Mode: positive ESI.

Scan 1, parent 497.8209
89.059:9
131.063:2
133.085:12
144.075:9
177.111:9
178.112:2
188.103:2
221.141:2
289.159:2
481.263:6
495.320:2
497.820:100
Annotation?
Not annotated. Retention time: 8.0 min.

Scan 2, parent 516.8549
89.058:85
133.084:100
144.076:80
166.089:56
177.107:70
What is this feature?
No confident match or formula. Retention time: 8.0 min.

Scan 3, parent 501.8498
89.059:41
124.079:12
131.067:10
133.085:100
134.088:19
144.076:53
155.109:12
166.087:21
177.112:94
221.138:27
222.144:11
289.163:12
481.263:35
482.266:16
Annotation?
No confident match or formula. Retention time: 8.3 min.

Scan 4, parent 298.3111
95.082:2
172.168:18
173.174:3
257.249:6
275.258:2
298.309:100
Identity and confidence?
Ion formula C19H40NO+; adduct and structure open. (p = 0.99). Retention time: 8.9 min.
Fragment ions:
- 172.168 C10H22NO+
- 298.309 C19H40NO+ precursor
Possible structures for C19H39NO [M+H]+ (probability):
- N-nonyldecanamide, CCCCCCCCCNC(=O)CCCCCCCCC (0.11)
- 8-methyl-N-(7-methyloctyl)nonanamide, CC(C)CCCCCCNC(=O)CCCCCCC(C)C (0.08)
- N-(7-methyloctyl)decanamide, CCCCCCCCCC(=O)NCCCCCCC(C)C (0.07)
- other (0.74)

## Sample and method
Source given for the study: food metagenome
Instrument: maXis
Material: food
Method: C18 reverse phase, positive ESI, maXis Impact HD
Extract: ethanol-water
Data set: GFOP - Food - Plate1-26;28
MassIVE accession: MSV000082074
